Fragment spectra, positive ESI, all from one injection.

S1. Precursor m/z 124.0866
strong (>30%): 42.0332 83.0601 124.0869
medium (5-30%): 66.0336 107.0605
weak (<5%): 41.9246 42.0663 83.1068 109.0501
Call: Composition C6H10N3+; not identified further. Retention time: 870 s.
Peak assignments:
- 42.0332 C2H4N+
- 66.0336 C4H4N+
- 83.0601 C4H7N2+
- 107.0605 C6H7N2+
- 124.0869 C6H10N3+ (precursor)

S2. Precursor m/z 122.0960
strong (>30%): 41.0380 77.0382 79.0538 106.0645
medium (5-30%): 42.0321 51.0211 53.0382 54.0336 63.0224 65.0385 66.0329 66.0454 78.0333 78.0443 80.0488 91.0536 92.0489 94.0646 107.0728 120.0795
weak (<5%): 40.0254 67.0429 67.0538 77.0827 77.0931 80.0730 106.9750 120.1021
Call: C8H12N+; most likely C8H11N as [M+H]+. No structure assigned. Likely class: Pyridines and derivatives. Retention time: 867 s.
Candidates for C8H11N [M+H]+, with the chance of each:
- 28% 2,4,6-Trimethylpyridine, Cc1cc(C)nc(C)c1
- 6% 2,3,6-trimethylpyridine, Cc1ccc(C)c(C)n1
- 4% 2,3,5-Trimethylpyridine, Cc1cnc(C)c(C)c1
- 62% something else
Peak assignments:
- 41.0380 C3H5+
- 53.0382 C4H5+
- 54.0336 C3H4N+
- 63.0224 C5H3+
- 65.0385 C5H5+
- 66.0329 C4H4N+
- 67.0538 C5H7+
- 77.0382 C6H5+
- 78.0333 C5H4N+
- 79.0538 C6H7+
- 80.0488 C5H6N+
- 91.0536 C7H7+
- 92.0489 C6H6N+
- 94.0646 C6H8N+
- 106.0645 C7H8N+

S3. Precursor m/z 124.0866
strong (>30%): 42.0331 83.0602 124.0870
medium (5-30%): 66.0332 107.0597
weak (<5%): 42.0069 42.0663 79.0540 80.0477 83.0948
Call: Composition C6H10N3+; not identified further. Retention time: 873 s.
Peak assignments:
- 42.0331 C2H4N+
- 66.0332 C4H4N+
- 83.0602 C4H7N2+
- 107.0597 C6H7N2+
- 124.0870 C6H10N3+ (precursor)

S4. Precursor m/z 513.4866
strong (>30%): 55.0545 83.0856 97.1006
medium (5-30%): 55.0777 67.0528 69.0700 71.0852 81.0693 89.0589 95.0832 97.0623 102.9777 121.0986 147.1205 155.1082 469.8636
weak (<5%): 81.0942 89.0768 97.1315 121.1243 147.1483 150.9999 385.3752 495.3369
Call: Composition C32H65O4+; not identified further. Retention time: 868 s.
Peak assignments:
- 55.0545 C4H7+
- 69.0700 C5H9+
- 71.0852 C5H11+
- 81.0693 C6H9+
- 83.0856 C6H11+
- 97.1006 C7H13+

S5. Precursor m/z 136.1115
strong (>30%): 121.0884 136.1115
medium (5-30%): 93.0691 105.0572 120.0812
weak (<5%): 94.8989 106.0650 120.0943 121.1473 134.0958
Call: Composition C9H14N+; not identified further. Likely class: Pyridines and derivatives. Retention time: 870 s.
Peak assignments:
- 93.0691 C7H9+
- 120.0812 C8H10N+
- 121.0884 C8H11N+•
- 136.1115 C9H14N+ (precursor)

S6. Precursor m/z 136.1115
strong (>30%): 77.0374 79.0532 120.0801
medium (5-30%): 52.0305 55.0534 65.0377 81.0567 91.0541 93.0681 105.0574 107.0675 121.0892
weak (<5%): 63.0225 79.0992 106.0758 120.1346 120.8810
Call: Composition C9H14N+; not identified further. Retention time: 867 s.
Peak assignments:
- 55.0534 C4H7+
- 65.0377 C5H5+
- 77.0374 C6H5+
- 79.0532 C6H7+
- 91.0541 C7H7+
- 120.0801 C8H10N+

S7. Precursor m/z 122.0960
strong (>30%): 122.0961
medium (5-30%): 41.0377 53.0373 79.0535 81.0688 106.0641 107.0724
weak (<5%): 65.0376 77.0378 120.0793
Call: Composition C8H12N+; not identified further. Likely class: Pyridines and derivatives. Retention time: 867 s.
Peak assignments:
- 41.0377 C3H5+
- 65.0376 C5H5+
- 77.0378 C6H5+
- 79.0535 C6H7+
- 81.0688 C6H9+
- 106.0641 C7H8N+
- 107.0724 C7H9N+•
- 122.0961 C8H12N+ (precursor)

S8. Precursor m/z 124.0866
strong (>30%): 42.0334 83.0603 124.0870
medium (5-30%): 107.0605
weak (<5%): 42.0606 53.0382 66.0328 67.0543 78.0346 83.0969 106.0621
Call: Composition C6H10N3+; not identified further. Retention time: 865 s.
Peak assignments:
- 42.0334 C2H4N+
- 83.0603 C4H7N2+
- 107.0605 C6H7N2+
- 124.0870 C6H10N3+ (precursor)

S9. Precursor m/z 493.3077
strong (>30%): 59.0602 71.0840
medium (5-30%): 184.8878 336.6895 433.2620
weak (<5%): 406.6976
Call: Unassigned. Retention time: 873 s.

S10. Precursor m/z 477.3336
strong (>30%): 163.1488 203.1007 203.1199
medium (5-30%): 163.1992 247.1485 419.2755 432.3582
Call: Unknown. Retention time: 874 s.

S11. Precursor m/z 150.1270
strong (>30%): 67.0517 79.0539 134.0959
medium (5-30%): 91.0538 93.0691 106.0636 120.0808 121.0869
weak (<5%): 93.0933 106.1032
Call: Composition C10H16N+; not identified further. Retention time: 865 s.
Peak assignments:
- 79.0539 C6H7+
- 91.0538 C7H7+
- 93.0691 C7H9+
- 120.0808 C8H10N+
- 134.0959 C9H12N+

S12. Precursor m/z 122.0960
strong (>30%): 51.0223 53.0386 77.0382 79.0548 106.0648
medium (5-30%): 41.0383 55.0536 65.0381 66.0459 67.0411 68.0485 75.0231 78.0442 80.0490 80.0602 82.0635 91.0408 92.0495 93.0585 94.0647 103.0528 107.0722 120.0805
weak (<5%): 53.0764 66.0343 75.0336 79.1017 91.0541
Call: Composition C8H12N+; not identified further. Likely class: Pyridines and derivatives. Retention time: 866 s.
Peak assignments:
- 41.0383 C3H5+
- 51.0223 C4H3+
- 53.0386 C4H5+
- 55.0536 C4H7+
- 65.0381 C5H5+
- 66.0343 C4H4N+
- 68.0485 C4H6N+
- 77.0382 C6H5+
- 79.0548 C6H7+
- 80.0490 C5H6N+
- 91.0541 C7H7+
- 92.0495 C6H6N+
- 94.0647 C6H8N+
- 106.0648 C7H8N+
- 107.0722 C7H9N+•

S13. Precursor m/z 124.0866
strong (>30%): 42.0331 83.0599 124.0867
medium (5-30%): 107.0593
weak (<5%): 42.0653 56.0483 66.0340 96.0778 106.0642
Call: Composition C6H10N3+; not identified further. Retention time: 874 s.
Peak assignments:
- 42.0331 C2H4N+
- 66.0340 C4H4N+
- 83.0599 C4H7N2+
- 107.0593 C6H7N2+
- 124.0867 C6H10N3+ (precursor)

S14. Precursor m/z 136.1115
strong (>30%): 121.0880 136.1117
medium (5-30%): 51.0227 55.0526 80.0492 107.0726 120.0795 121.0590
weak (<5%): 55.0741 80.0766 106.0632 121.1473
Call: Composition C9H14N+; not identified further. Retention time: 869 s.
Peak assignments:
- 51.0227 C4H3+
- 80.0492 C5H6N+
- 107.0726 C7H9N+•
- 120.0795 C8H10N+
- 121.0880 C8H11N+•
- 136.1117 C9H14N+ (precursor)

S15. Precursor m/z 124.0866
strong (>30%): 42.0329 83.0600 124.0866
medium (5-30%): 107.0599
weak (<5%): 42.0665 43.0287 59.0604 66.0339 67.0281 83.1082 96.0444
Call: Composition C6H10N3+; not identified further. Retention time: 866 s.
Peak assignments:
- 42.0329 C2H4N+
- 83.0600 C4H7N2+
- 107.0599 C6H7N2+
- 124.0866 C6H10N3+ (precursor)

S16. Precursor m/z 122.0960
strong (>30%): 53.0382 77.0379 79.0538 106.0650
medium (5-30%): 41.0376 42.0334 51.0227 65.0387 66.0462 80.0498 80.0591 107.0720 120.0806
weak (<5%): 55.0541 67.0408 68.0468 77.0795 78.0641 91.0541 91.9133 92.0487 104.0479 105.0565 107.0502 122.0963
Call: Composition C8H12N+; not identified further. Likely class: Pyridines and derivatives. Retention time: 869 s.
Peak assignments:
- 41.0376 C3H5+
- 42.0334 C2H4N+
- 51.0227 C4H3+
- 53.0382 C4H5+
- 65.0387 C5H5+
- 77.0379 C6H5+
- 79.0538 C6H7+
- 80.0498 C5H6N+
- 92.0487 C6H6N+
- 106.0650 C7H8N+
- 122.0963 C8H12N+ (precursor)

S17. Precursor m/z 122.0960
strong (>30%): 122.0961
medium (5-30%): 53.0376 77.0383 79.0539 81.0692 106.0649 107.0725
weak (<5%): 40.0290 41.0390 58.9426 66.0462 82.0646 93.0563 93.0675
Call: Composition C8H12N+; not identified further. Likely class: Pyridines and derivatives. Retention time: 875 s.
Peak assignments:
- 53.0376 C4H5+
- 77.0383 C6H5+
- 79.0539 C6H7+
- 81.0692 C6H9+
- 106.0649 C7H8N+
- 107.0725 C7H9N+•
- 122.0961 C8H12N+ (precursor)

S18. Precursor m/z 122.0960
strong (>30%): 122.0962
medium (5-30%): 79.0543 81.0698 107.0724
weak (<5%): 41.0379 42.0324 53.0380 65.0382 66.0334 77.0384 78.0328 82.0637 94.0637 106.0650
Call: Composition C8H12N+; not identified further. Likely class: Pyridines and derivatives. Retention time: 866 s.
Peak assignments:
- 41.0379 C3H5+
- 53.0380 C4H5+
- 65.0382 C5H5+
- 77.0384 C6H5+
- 78.0328 C5H4N+
- 79.0543 C6H7+
- 81.0698 C6H9+
- 106.0650 C7H8N+
- 107.0724 C7H9N+•
- 122.0962 C8H12N+ (precursor)

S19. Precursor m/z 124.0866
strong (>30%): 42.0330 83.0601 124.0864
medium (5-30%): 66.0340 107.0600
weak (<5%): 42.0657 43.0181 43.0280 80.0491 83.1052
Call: Composition C6H10N3+; not identified further. Retention time: 869 s.
Peak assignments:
- 42.0330 C2H4N+
- 66.0340 C4H4N+
- 83.0601 C4H7N2+
- 107.0600 C6H7N2+
- 124.0864 C6H10N3+ (precursor)

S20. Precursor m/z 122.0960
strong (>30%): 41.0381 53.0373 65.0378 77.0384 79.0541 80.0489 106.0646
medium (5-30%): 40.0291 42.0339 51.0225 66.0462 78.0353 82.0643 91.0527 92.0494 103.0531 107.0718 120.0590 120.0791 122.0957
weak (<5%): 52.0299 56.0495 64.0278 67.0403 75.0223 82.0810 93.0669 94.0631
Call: C8H12N+; most likely C8H11N as [M+H]+. No structure assigned. Likely class: Pyridines and derivatives. Retention time: 870 s.
Candidates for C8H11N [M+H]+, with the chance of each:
- 28% 2,4,6-Trimethylpyridine, Cc1cc(C)nc(C)c1
- 6% 2,3,6-trimethylpyridine, Cc1ccc(C)c(C)n1
- 4% 2,3,5-Trimethylpyridine, Cc1cnc(C)c(C)c1
- 62% something else
Peak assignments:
- 41.0381 C3H5+
- 42.0339 C2H4N+
- 51.0225 C4H3+
- 65.0378 C5H5+
- 77.0384 C6H5+
- 79.0541 C6H7+
- 80.0489 C5H6N+
- 82.0643 C5H8N+
- 92.0494 C6H6N+
- 106.0646 C7H8N+
- 122.0957 C8H12N+ (precursor)

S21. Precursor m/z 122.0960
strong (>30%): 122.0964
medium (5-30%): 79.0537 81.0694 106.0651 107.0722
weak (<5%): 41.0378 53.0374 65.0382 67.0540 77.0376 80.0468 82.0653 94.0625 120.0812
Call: Composition C8H12N+; not identified further. Likely class: Pyridines and derivatives. Retention time: 870 s.
Peak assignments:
- 41.0378 C3H5+
- 65.0382 C5H5+
- 67.0540 C5H7+
- 77.0376 C6H5+
- 79.0537 C6H7+
- 81.0694 C6H9+
- 82.0653 C5H8N+
- 106.0651 C7H8N+
- 107.0722 C7H9N+•
- 122.0964 C8H12N+ (precursor)

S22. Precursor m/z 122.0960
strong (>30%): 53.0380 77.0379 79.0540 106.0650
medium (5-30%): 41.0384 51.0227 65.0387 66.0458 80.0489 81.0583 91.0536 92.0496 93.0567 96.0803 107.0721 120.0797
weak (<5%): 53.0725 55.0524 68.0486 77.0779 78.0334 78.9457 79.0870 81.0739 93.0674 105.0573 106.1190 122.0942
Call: C8H12N+; most likely C8H11N as [M+H]+. No structure assigned. Likely class: Pyridines and derivatives. Retention time: 875 s.
Candidates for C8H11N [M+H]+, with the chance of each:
- 28% 2,4,6-Trimethylpyridine, Cc1cc(C)nc(C)c1
- 6% 2,3,6-trimethylpyridine, Cc1ccc(C)c(C)n1
- 4% 2,3,5-Trimethylpyridine, Cc1cnc(C)c(C)c1
- 62% something else
Peak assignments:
- 41.0384 C3H5+
- 51.0227 C4H3+
- 53.0380 C4H5+
- 65.0387 C5H5+
- 77.0379 C6H5+
- 79.0540 C6H7+
- 80.0489 C5H6N+
- 91.0536 C7H7+
- 92.0496 C6H6N+
- 96.0803 C6H10N+
- 106.0650 C7H8N+
- 107.0721 C7H9N+•

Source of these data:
Organism: Aspergillus section Flavi
MS platform: Agilent Quadrupole Time-of-Flight LC/MS
Study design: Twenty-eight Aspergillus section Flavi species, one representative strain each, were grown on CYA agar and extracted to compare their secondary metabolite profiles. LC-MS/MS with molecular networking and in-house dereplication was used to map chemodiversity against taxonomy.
This injection: extract: isopropanol:ethyl acetate (1:3) with 1% formic acid; time: 7 days; medium: Czapek yeast agar (CYA); material: agar culture plugs
Study: Chemodiversity in Aspergillus section Flavi
